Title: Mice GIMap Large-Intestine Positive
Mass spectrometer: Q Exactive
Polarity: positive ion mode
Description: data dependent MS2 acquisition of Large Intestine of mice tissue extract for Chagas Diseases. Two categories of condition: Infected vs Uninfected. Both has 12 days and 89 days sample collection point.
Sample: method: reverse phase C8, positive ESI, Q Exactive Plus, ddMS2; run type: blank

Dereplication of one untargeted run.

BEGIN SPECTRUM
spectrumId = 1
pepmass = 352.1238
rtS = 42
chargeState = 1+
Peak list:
> mz 60.0447 abund 21 C2H6NO+
> mz 112.0395 abund 14 C5H6NO2+
> mz 121.0285 abund 67 C7H5O2+
> mz 150.0551 abund 16 C8H8NO2+
> mz 151.0388 abund 29 C8H7O3+
> mz 167.0336 abund 35 C8H7O4+
> mz 179.0340 abund 24 C9H7O4+
> mz 196.0611 abund 13
> mz 197.0447 abund 25
> mz 214.0716 abund 13 C9H12NO5+
> mz 232.0815 abund 15 C9H14NO6+
> mz 256.0817 abund 12 C11H14NO6+ loss of C2H8O4
> mz 274.0922 abund 100 C11H16NO7+ loss of C2H6O3
> mz 334.1127 abund 26 C13H20NO9+ loss of H2O
END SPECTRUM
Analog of Aceneuramic acid (CC(=O)NC(C(O)CC(=O)C(=O)O)C(O)C(O)C(O)CO); mass difference +42.0106, +C2H2O. Likely C13H21NO10, observed as [M+H]+.

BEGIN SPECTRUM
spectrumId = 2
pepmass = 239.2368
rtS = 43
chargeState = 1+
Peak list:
> mz 55.0546 abund 39 C4H7+
> mz 57.0703 abund 78 C4H9+
> mz 59.0494 abund 38 C3H7O+
> mz 67.0544 abund 62 C5H7+
> mz 69.0702 abund 34 C5H9+
> mz 71.0856 abund 35 C5H11+
> mz 81.0699 abund 70 C6H9+
> mz 83.0856 abund 32 C6H11+
> mz 89.0597 abund 64
> mz 95.0856 abund 100 C7H11+
> mz 105.0335 abund 63
> mz 109.1014 abund 40 C8H13+
> mz 163.0756 abund 46
> mz 210.9193 abund 40
END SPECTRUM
The ion is C16H31O+.
Structure candidates for C16H30O [M+H]+, most likely first: 0.24 hexadec-1-yn-3-ol, C#CC(O)CCCCCCCCCCCCC | 0.03 hexadec-1-yn-5-ol, C#CCCC(O)CCCCCCCCCCC | 0.73 something else

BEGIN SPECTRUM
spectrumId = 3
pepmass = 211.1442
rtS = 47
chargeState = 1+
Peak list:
> mz 55.0546 abund 12 C4H7+
> mz 57.0702 abund 12 C4H9+
> mz 67.0544 abund 17 C5H7+
> mz 69.0698 abund 13 C5H9+
> mz 70.0652 abund 67 C4H8N+
> mz 72.0809 abund 11 C4H10N+
> mz 81.0700 abund 25 C6H9+
> mz 86.0965 abund 33 C5H12N+
> mz 95.0857 abund 24 C7H11+
> mz 98.0603 abund 20 C5H8NO+
> mz 105.0333 abund 16 C7H5O+
> mz 149.0601 abund 17
> mz 183.1500 abund 12 C10H19N2O+ loss of CO
> mz 211.1447 abund 100 C11H19N2O2+ precursor
END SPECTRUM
The ion is C11H19N2O2+.

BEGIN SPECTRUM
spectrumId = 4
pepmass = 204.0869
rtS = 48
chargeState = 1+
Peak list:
> mz 60.0447 abund 35 C2H6NO+
> mz 69.0335 abund 13 C4H5O+
> mz 84.0444 abund 89 C4H6NO+
> mz 86.0964 abund 12
> mz 96.0444 abund 27 C5H6NO+
> mz 97.0285 abund 13 C5H5O2+
> mz 98.0601 abund 16 C5H8NO+
> mz 105.0699 abund 13
> mz 113.9639 abund 12
> mz 126.0550 abund 80 C6H8NO2+ loss of C2H6O3
> mz 138.0551 abund 100 C7H8NO2+ loss of CH6O3
> mz 144.0657 abund 39 C6H10NO3+ loss of C2H4O2
> mz 168.0654 abund 12 C8H10NO3+ loss of 2 H2O
> mz 204.0865 abund 15 C8H14NO5+ precursor
END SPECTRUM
Putatively N-acetylglucosamine (C8H15NO6, [M+H-H2O]+): CC(O)=NC1C(O)OC(CO)C(O)C1O The spectrum does not separate it from N-Acetyl-D-Mannosamine (CC(=O)NC(C=O)C(O)C(O)C(O)CO). Class: Organic oxygen compounds > Organooxygen compounds.

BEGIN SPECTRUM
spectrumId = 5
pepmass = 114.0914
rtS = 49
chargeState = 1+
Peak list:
> mz 68.0496 abund 2 C4H6N+ loss of C2H6O
> mz 69.0336 abund 3 C4H5O+ loss of C2H7N
> mz 69.0700 abund 4 C5H9+ loss of CH3NO
> mz 70.0368 abund 1
> mz 72.0808 abund 1 C4H10N+ loss of C2H2O
> mz 72.9372 abund 13
> mz 79.0543 abund 5 C6H7+ loss of H2O + NH3
> mz 86.0600 abund 14 C4H8NO+ loss of C2H4
> mz 86.0963 abund 1 C5H12N+ loss of CO
> mz 90.9477 abund 3
> mz 96.0808 abund 4 C6H10N+ loss of H2O
> mz 97.0648 abund 1 C6H9O+ loss of NH3
> mz 112.0758 abund 1
> mz 114.0914 abund 100 C6H12NO+ precursor
END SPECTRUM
Likely formula C6H11NO ([M+H]+, ion C6H12NO+).
Structure candidates for C6H11NO [M+H]+, most likely first: 0.40 Caprolactam, OC1=NCCCCC1 | 0.60 something else

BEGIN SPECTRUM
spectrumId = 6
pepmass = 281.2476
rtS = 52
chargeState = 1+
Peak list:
> mz 55.0546 abund 63 C4H7+
> mz 57.0703 abund 47 C4H9+
> mz 67.0544 abund 70 C5H7+
> mz 69.0700 abund 87 C5H9+
> mz 81.0700 abund 100 C6H9+
> mz 83.0855 abund 60 C6H11+
> mz 91.0542 abund 26 C7H7+
> mz 93.0698 abund 30 C7H9+
> mz 95.0856 abund 75 C7H11+
> mz 97.1012 abund 57 C7H13+
> mz 109.1010 abund 44 C8H13+
> mz 133.1012 abund 33 C10H13+
> mz 245.2271 abund 36 C18H29+ loss of 2 H2O
> mz 263.2373 abund 33 C18H31O+ loss of H2O
END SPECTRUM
The ion is C18H33O2+. Likely class: Fatty Acyls.

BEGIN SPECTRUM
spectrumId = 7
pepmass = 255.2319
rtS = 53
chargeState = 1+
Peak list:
> mz 55.0546 abund 86 C4H7+
> mz 57.0702 abund 88 C4H9+
> mz 67.0544 abund 56 C5H7+
> mz 69.0700 abund 100 C5H9+
> mz 71.0856 abund 43 C5H11+
> mz 81.0699 abund 73 C6H9+
> mz 83.0856 abund 70 C6H11+
> mz 93.0700 abund 44 C7H9+
> mz 95.0856 abund 69 C7H11+
> mz 97.1012 abund 48 C7H13+
> mz 109.1013 abund 43 C8H13+
> mz 135.1170 abund 44 C10H15+
> mz 219.2105 abund 54 C16H27+ loss of 2 H2O
> mz 255.2306 abund 50 C16H31O2+ precursor
END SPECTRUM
The ion is C16H31O2+.

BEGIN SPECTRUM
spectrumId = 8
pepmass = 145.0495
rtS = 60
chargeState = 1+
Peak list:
> mz 53.0389 abund 10 C4H5+ loss of C2H4O4
> mz 62.9294 abund 14
> mz 71.0492 abund 38 C4H7O+ loss of C2H2O3
> mz 81.0338 abund 14 C5H5O+ loss of CH2O2 + H2O
> mz 84.9597 abund 16
> mz 85.0284 abund 11 C4H5O2+ loss of C2H4O2
> mz 99.0441 abund 100 C5H7O2+ loss of CH2O2
> mz 104.0086 abund 8
> mz 116.9663 abund 28
> mz 121.9663 abund 22
> mz 122.0193 abund 60
> mz 127.0389 abund 23 C6H7O3+ loss of H2O
> mz 130.9822 abund 10
> mz 145.0498 abund 19 C6H9O4+ precursor
END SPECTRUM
The ion is C6H9O4+.
